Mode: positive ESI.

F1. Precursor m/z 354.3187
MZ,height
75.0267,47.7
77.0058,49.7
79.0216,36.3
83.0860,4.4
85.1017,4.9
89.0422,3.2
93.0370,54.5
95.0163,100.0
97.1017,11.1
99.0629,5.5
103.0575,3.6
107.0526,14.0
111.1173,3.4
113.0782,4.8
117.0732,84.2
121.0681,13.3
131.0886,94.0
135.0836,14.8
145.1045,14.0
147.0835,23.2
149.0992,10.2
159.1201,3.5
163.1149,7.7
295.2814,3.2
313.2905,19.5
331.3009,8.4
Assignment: No confident match or formula. Retention time: 7.6 min.

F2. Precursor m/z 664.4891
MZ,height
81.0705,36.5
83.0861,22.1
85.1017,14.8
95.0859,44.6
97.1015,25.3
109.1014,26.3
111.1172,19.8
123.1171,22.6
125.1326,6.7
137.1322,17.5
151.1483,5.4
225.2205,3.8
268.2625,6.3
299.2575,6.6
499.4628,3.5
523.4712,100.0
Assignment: [M+H]+ of PE 30:0, C35H70NO8P (rule-based lipid annotation). Retention time: 7.8 min.
Peaks:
  523.4712 = C33H63O4+
  299.2575 = C18H35O3+
  268.2625 = C17H34NO+
  151.1483 = C11H19+
  137.1322 = C10H17+
  125.1326 = C9H17+
  123.1171 = C9H15+
  111.1172 = C8H15+
  109.1014 = C8H13+
  97.1015 = C7H13+
  95.0859 = C7H11+
  85.1017 = C6H13+
  83.0861 = C6H11+
  81.0705 = C6H9+

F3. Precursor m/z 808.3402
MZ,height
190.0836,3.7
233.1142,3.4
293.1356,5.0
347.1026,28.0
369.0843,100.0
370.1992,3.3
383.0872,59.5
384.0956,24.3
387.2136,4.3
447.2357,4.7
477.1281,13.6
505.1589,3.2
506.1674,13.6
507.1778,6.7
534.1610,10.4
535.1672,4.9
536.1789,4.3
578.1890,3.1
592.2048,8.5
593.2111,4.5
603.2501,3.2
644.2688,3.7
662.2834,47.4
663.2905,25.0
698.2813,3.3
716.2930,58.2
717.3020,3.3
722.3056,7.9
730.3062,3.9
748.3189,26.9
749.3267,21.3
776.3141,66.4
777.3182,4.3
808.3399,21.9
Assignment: Level 2: Rifaximin | C43H51N3O11 | [M+Na]+ | N1C(=O)C(C)=CC=CC(C)C(O)C(C)C(O)C(C)C(OC(C)=O)C(C)C(OC)C=COC2(C)Oc3c(C)c(O)c4c(O)c1c1c(nc5cc(C)ccn51)c4c3C2=O. Compound class: Phenylpropanoids and polyketides / Macrolactams. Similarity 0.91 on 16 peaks. Retention time: 6.4 min.
Peaks:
  808.3399 = precursor
  776.3141 = C42H47N3NaO10+
  748.3189 = C41H47N3NaO9+
  662.2834 = C37H41N3NaO7+
  384.0956 = C20H15N3NaO4+
  369.0843 = C20H14N2NaO4+

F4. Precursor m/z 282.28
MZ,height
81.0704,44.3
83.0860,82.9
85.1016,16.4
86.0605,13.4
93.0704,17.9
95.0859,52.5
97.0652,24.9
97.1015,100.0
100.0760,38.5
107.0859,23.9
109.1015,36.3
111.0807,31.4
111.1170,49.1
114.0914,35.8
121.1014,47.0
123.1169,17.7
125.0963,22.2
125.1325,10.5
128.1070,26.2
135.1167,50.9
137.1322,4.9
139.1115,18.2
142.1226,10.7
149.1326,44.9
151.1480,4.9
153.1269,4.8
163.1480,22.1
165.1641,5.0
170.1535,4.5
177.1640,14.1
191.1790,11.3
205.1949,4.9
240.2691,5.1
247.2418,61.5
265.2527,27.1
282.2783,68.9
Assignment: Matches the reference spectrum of FA 18:1 amide: C18H35NO, ion [M+H]+. Retention time: 7.9 min.
Peaks:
  282.2783 = precursor
  265.2527 = C18H33O+
  247.2418 = C18H31+
  170.1535 = C10H20NO+
  165.1641 = C12H21+
  153.1269 = C10H17O+
  151.1480 = C11H19+
  149.1326 = C11H17+
  142.1226 = C8H16NO+
  139.1115 = C9H15O+
  137.1322 = C10H17+
  135.1167 = C10H15+
  128.1070 = C7H14NO+
  125.1325 = C9H17+
  125.0963 = C8H13O+
  123.1169 = C9H15+
  121.1014 = C9H13+
  114.0914 = C6H12NO+
  111.1170 = C8H15+
  111.0807 = C7H11O+
  109.1015 = C8H13+
  107.0859 = C8H11+
  100.0760 = C5H10NO+
  97.1015 = C7H13+
  97.0652 = C6H9O+
  95.0859 = C7H11+
  93.0704 = C7H9+
  86.0605 = C4H8NO+
  85.1016 = C6H13+
  83.0860 = C6H11+
  81.0704 = C6H9+

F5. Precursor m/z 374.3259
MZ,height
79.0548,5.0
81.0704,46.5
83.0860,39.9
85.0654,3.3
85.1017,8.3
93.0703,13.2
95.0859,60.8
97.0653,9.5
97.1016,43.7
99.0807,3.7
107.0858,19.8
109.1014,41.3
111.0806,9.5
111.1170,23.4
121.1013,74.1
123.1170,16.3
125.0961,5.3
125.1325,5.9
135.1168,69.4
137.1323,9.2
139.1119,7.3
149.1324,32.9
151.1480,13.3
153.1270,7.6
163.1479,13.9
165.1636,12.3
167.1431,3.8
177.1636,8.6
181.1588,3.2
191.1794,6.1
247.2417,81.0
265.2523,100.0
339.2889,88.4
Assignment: [M+NH4]+ of MG 18:1, C21H40O4; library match, given at the level the spectrum supports. Retention time: 8.0 min.
Peaks:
  339.2889 = C21H39O3+
  265.2523 = C18H33O+
  247.2417 = C18H31+
  191.1794 = C14H23+
  181.1588 = C12H21O+
  177.1636 = C13H21+
  167.1431 = C11H19O+
  165.1636 = C12H21+
  163.1479 = C12H19+
  153.1270 = C10H17O+
  151.1480 = C11H19+
  149.1324 = C11H17+
  139.1119 = C9H15O+
  137.1323 = C10H17+
  135.1168 = C10H15+
  125.1325 = C9H17+
  125.0961 = C8H13O+
  123.1170 = C9H15+
  121.1013 = C9H13+
  111.1170 = C8H15+
  111.0806 = C7H11O+
  109.1014 = C8H13+
  107.0858 = C8H11+
  99.0807 = C6H11O+
  97.1016 = C7H13+
  97.0653 = C6H9O+
  95.0859 = C7H11+
  93.0703 = C7H9+
  85.1017 = C6H13+
  85.0654 = C5H9O+
  83.0860 = C6H11+
  81.0704 = C6H9+
  79.0548 = C6H7+

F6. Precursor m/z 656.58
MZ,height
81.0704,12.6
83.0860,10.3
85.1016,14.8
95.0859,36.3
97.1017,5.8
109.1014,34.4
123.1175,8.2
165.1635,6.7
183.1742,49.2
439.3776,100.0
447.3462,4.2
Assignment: Lipid: TG 36:0 (C39H74O6, [M+NH4]+). Retention time: 9.6 min.
Peaks:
  439.3776 = C27H51O4+
  183.1742 = C12H23O+
  165.1635 = C12H21+
  123.1175 = C9H15+
  109.1014 = C8H13+
  97.1017 = C7H13+
  95.0859 = C7H11+
  85.1016 = C6H13+
  83.0860 = C6H11+
  81.0704 = C6H9+

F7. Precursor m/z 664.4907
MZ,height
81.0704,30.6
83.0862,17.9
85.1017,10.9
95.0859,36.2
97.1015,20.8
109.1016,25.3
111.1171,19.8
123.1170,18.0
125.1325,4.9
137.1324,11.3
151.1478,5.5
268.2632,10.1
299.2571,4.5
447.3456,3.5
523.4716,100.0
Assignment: Fragments are those of a phosphatidylethanolamine. Mass fits PE 30:0, C35H70NO8P, as [M+H]+. Retention time: 8.2 min.
Peaks:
  523.4716 = C33H63O4+
  299.2571 = C18H35O3+
  268.2632 = C17H34NO+
  151.1478 = C11H19+
  137.1324 = C10H17+
  125.1325 = C9H17+
  123.1170 = C9H15+
  111.1171 = C8H15+
  109.1016 = C8H13+
  97.1015 = C7H13+
  95.0859 = C7H11+
  85.1017 = C6H13+
  83.0862 = C6H11+
  81.0704 = C6H9+

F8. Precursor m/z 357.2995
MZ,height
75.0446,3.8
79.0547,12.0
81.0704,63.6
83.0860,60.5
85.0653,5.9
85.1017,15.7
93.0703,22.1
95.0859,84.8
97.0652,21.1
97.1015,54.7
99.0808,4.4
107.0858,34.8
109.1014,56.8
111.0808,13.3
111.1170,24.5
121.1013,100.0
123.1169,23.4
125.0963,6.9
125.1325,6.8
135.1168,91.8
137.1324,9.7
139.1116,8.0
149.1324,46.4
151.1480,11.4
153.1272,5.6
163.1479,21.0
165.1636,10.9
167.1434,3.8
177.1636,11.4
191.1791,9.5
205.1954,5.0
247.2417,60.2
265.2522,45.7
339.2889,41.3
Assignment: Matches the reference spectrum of MG 18:1: C21H40O4, ion [M+H]+. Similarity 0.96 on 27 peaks. Retention time: 8.0 min.
Peaks:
  339.2889 = C21H39O3+
  265.2522 = C18H33O+
  247.2417 = C18H31+
  191.1791 = C14H23+
  177.1636 = C13H21+
  165.1636 = C12H21+
  163.1479 = C12H19+
  153.1272 = C10H17O+
  151.1480 = C11H19+
  149.1324 = C11H17+
  139.1116 = C9H15O+
  137.1324 = C10H17+
  135.1168 = C10H15+
  125.0963 = C8H13O+
  123.1169 = C9H15+
  121.1013 = C9H13+
  111.1170 = C8H15+
  111.0808 = C7H11O+
  109.1014 = C8H13+
  107.0858 = C8H11+
  97.1015 = C7H13+
  97.0652 = C6H9O+
  95.0859 = C7H11+
  93.0703 = C7H9+
  85.1017 = C6H13+
  83.0860 = C6H11+
  81.0704 = C6H9+

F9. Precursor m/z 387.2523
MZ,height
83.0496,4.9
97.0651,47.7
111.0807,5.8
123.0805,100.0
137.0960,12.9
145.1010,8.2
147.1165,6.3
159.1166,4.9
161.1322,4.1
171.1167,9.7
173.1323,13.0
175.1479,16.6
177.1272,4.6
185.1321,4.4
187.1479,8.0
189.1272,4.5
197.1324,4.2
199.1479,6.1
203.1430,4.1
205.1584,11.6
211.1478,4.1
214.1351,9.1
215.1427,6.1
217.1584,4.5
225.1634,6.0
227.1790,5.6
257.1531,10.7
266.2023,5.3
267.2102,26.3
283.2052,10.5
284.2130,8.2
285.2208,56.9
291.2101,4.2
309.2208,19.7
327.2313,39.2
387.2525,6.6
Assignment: [M+H]+ of Medroxyprogesterone acetate (C24H34O4); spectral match. CC(=O)OC1(C(C)=O)CCC2C3CC(C)C4=CC(=O)CCC4(C)C3CCC21C. Retention time: 6.4 min.
Peaks:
  387.2525 = precursor
  327.2313 = C22H31O2+ from *C1(C(C)=O)CCC2C3CC(C)C4=CC(=O)CCC4(C)C3CCC21C
  309.2208 = C22H29O+
  291.2101 = C22H27+
  285.2208 = C20H29O+
  283.2052 = C20H27O+
  267.2102 = C20H27+
  257.1531 = C17H21O2+
  227.1790 = C17H23+
  225.1634 = C17H21+
  217.1584 = C15H21O+
  215.1427 = C15H19O+
  205.1584 = C14H21O+
  203.1430 = C14H19O+
  199.1479 = C15H19+
  197.1324 = C15H17+
  189.1272 = C13H17O+
  187.1479 = C14H19+
  185.1321 = C14H17+
  177.1272 = C12H17O+
  175.1479 = C13H19+
  173.1323 = C13H17+
  171.1167 = C13H15+
  161.1322 = C12H17+
  159.1166 = C12H15+
  147.1165 = C11H15+
  145.1010 = C11H13+
  137.0960 = C9H13O+
  123.0805 = C8H11O+
  111.0807 = C7H11O+
  97.0651 = C6H9O+
  83.0496 = C5H7O+

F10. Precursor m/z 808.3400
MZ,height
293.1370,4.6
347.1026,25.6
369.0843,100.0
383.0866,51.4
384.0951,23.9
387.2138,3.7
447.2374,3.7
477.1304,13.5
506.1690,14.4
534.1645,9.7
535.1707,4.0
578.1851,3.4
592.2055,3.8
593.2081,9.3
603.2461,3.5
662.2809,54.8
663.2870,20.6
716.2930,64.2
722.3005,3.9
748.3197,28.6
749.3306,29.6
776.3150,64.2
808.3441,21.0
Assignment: [M+Na]+ of Rifaximin (C43H51N3O11); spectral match. COC1C=COC2(C)Oc3c(C)c(O)c4c(O)c(c5c(nc6cc(C)ccn65)c4c3C2=O)NC(=O)C(C)=CC=CC(C)C(O)C(C)C(O)C(C)C(OC(C)=O)C1C. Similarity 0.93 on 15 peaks. Retention time: 7.0 min.
Peaks:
  808.3441 = precursor
  776.3150 = C42H47N3NaO10+
  748.3197 = C41H47N3NaO9+
  384.0951 = C20H15N3NaO4+
  369.0843 = C20H14N2NaO4+

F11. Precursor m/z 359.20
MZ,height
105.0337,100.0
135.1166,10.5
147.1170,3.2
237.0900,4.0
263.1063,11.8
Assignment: Level 2: estradiol benzoate | C25H28O3 | [M+H-H2O]+ | CC12CCC3c4ccc(OC(=O)c5ccccc5)cc4CCC3C1CCC2O. Belongs to Lipids and lipid-like molecules / Steroids and steroid derivatives. Retention time: 7.4 min.
Peaks:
  263.1063 = C18H15O2+
  237.0900 = C16H13O2+
  147.1170 = C11H15+
  135.1166 = C10H15+
  105.0337 = C7H5O+ benzoyl

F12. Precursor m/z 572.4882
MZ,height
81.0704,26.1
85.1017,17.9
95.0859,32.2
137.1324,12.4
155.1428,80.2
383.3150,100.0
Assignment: triacylglycerol; TG 30:0; C33H62O6; [M+NH4]+. Retention time: 10.8 min.
Peaks:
  383.3150 = C23H43O4+
  155.1428 = C10H19O+
  137.1324 = C10H17+
  95.0859 = C7H11+
  85.1017 = C6H13+
  81.0704 = C6H9+

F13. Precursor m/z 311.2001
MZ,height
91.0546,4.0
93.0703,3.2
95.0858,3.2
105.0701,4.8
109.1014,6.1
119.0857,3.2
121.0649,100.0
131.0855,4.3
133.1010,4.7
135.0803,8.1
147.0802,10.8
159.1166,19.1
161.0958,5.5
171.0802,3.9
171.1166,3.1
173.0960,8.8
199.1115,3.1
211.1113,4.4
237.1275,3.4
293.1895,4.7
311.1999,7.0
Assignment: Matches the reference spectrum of 17alpha-Ethinylestradiol-3-methylether. Formula C21H26O2, ion [M+H]+, structure C#CC1(O)CCC2C3CCc4cc(OC)ccc4C3CCC21C. (Steroids and steroid derivatives). Retention time: 6.6 min.
Peaks:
  311.1999 = precursor
  293.1895 = C21H25O+
  237.1275 = C17H17O+
  211.1113 = C15H15O+
  199.1115 = C14H15O+
  173.0960 = C12H13O+
  171.1166 = C13H15+
  171.0802 = C12H11O+
  161.0958 = C11H13O+
  159.1166 = C12H15+
  147.0802 = C10H11O+
  135.0803 = C9H11O+
  133.1010 = C10H13+
  131.0855 = C10H11+
  121.0649 = C8H9O+
  119.0857 = C9H11+
  109.1014 = C8H13+
  105.0701 = C8H9+
  95.0858 = C7H11+
  93.0703 = C7H9+
  91.0546 = C7H7+ benzyl/tropylium

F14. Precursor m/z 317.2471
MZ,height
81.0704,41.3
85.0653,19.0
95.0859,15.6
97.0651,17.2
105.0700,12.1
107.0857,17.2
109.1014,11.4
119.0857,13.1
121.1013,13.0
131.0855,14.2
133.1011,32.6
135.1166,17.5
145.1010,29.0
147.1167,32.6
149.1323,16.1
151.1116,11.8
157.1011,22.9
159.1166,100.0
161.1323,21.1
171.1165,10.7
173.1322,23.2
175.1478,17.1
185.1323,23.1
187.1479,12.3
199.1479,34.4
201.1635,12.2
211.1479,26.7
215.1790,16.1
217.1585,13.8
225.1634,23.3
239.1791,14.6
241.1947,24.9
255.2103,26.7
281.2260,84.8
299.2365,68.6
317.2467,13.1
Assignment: Putatively pregnenolone (C21H32O2, [M+H]+): CC(=O)C1CCC2C3CC=C4CC(O)CCC4(C)C3CCC12C. Retention time: 6.3 min.
Peaks:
  317.2467 = precursor
  299.2365 = C21H31O+
  281.2260 = C21H29+
  255.2103 = C19H27+
  241.1947 = C18H25+
  239.1791 = C18H23+
  217.1585 = C15H21O+
  215.1790 = C16H23+
  199.1479 = C15H19+
  187.1479 = C14H19+
  185.1323 = C14H17+
  175.1478 = C13H19+
  173.1322 = C13H17+
  171.1165 = C13H15+
  161.1323 = C12H17+
  159.1166 = C12H15+
  157.1011 = C12H13+
  151.1116 = C10H15O+
  149.1323 = C11H17+
  147.1167 = C11H15+
  145.1010 = C11H13+
  135.1166 = C10H15+
  133.1011 = C10H13+
  131.0855 = C10H11+
  121.1013 = C9H13+
  119.0857 = C9H11+
  109.1014 = C8H13+
  107.0857 = C8H11+
  105.0700 = C8H9+
  97.0651 = C6H9O+
  95.0859 = C7H11+
  85.0653 = C5H9O+
  81.0704 = C6H9+

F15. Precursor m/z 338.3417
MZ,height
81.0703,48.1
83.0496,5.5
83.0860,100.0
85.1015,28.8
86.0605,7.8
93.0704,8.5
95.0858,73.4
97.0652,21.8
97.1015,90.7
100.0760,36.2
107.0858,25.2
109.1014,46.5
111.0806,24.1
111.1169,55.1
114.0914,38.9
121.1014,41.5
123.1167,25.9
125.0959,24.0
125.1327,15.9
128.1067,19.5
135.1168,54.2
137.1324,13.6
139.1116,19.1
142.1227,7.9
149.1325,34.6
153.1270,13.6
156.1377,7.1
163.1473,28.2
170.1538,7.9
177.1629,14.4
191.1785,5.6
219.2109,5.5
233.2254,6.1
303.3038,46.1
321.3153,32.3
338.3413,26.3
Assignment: C22H43NO, seen as [M+H]+: FA 22:1 amide. (fatty acid amide). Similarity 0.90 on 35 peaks. Retention time: 9.0 min.
Peaks:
  338.3413 = precursor
  321.3153 = C22H41O+
  303.3038 = C22H39+
  177.1629 = C13H21+
  170.1538 = C10H20NO+
  163.1473 = C12H19+
  156.1377 = C9H18NO+
  153.1270 = C10H17O+
  149.1325 = C11H17+
  142.1227 = C8H16NO+
  139.1116 = C9H15O+
  137.1324 = C10H17+
  135.1168 = C10H15+
  128.1067 = C7H14NO+
  125.1327 = C9H17+
  125.0959 = C8H13O+
  123.1167 = C9H15+
  121.1014 = C9H13+
  114.0914 = C6H12NO+
  111.1169 = C8H15+
  111.0806 = C7H11O+
  109.1014 = C8H13+
  107.0858 = C8H11+
  100.0760 = C5H10NO+
  97.1015 = C7H13+
  97.0652 = C6H9O+
  95.0858 = C7H11+
  93.0704 = C7H9+
  86.0605 = C4H8NO+
  85.1015 = C6H13+
  83.0860 = C6H11+
  81.0703 = C6H9+

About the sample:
MS platform: Q Exactive
Method: Q Exactive
Material: mixture of 137 standard compounds
Dose: 10 uM
Run type: standard
Title: 137 Standarts QE No Background
